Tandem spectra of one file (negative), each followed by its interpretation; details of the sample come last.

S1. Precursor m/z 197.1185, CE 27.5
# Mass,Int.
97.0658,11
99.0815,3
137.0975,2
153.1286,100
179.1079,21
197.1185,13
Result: Ion formula C11H17O3-; adduct and structure open. Confidence 1.00.
Peak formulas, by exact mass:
m/z 97.0658 C6H9O- (C5H8O2 lost)
m/z 153.1286 C10H17O- (CO2 lost)
m/z 179.1079 C11H15O2- (H2O lost)
m/z 197.1185 precursor

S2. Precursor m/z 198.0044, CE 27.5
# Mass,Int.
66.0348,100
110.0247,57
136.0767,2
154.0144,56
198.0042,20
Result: Ion C7H4NO6-, likely [M-H]- of C7H5NO6; structure open. Class: Pyrroles. Confidence 0.95.
Peak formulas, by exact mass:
m/z 66.0348 C4H4N- (C3O6 lost)
m/z 110.0247 C5H4NO2- (C2O4 lost)
m/z 154.0144 C6H4NO4- (CO2 lost)
m/z 198.0042 precursor
Possible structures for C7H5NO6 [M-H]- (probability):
1H-pyrrole-2,3,5-tricarboxylic acid, O=C(O)c1cc(C(=O)O)c(C(=O)O)[nH]1 0.38
4-hydroxy-6-oxo-1H-pyridine-2,3-dicarboxylic acid, O=C(O)c1[nH]c(=O)cc(O)c1C(=O)O 0.04
1H-pyrrole-2,3,4-tricarboxylic acid, O=C(O)c1c[nH]c(C(=O)O)c1C(=O)O 0.04
none of these 0.54

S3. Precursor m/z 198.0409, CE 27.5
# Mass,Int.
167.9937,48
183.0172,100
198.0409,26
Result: Ion C8H8NO5-, likely [M-H]- of C8H9NO5; structure open. Confidence 0.99.
Peak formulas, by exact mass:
m/z 183.0172 C7H5NO5-•
m/z 198.0409 precursor
Possible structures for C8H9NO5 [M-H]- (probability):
2,6-dimethoxy-4-nitrophenol, COc1cc([N+](=O)[O-])cc(OC)c1O 0.10
2,3-dimethoxy-4-nitrophenol, COc1c(O)ccc([N+](=O)[O-])c1OC 0.03
none of these 0.87

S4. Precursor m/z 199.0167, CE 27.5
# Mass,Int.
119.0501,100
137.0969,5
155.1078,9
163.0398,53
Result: Ion C9H8ClO3-, likely [M-H]- of C9H9ClO3; structure open. Confidence 0.94.
Peak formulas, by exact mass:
m/z 119.0501 C8H7O- (CHClO2 lost)
m/z 163.0398 C9H7O3- (HCl lost)
Possible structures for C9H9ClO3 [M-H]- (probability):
3-chloro-2-hydroxy-3-phenylpropanoic acid, O=C(O)C(O)C(Cl)c1ccccc1 0.09
2-(1-chloro-4-formylcyclohexa-2,5-dien-1-yl)acetic acid, O=CC1C=CC(Cl)(CC(=O)O)C=C1 0.06
Cc1ccc(C(=O)O)c(O)c1CCl (in silico) 0.03
none of these 0.82

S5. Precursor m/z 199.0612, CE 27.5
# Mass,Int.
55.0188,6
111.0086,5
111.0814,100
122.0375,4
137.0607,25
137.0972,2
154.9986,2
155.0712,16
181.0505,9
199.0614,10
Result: Ion C9H11O5-, likely [M-H]- of C9H12O5; structure open. Confidence 0.97.
Peak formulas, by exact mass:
m/z 55.0188 C3H3O- (C6H8O4 lost)
m/z 111.0086 C5H3O3- (C4H8O2 lost)
m/z 111.0814 C7H11O- (C2O4 lost)
m/z 137.0607 C8H9O2- (CH2O3 lost)
m/z 155.0712 C8H11O3- (CO2 lost)
m/z 181.0505 C9H9O4- (H2O lost)
m/z 199.0614 precursor

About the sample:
Study organism: Oryza sativa
Acquired on: Q Exactive
Data set: Reference metabolome of Oryza sativa, several tissues, redundant spectra removed
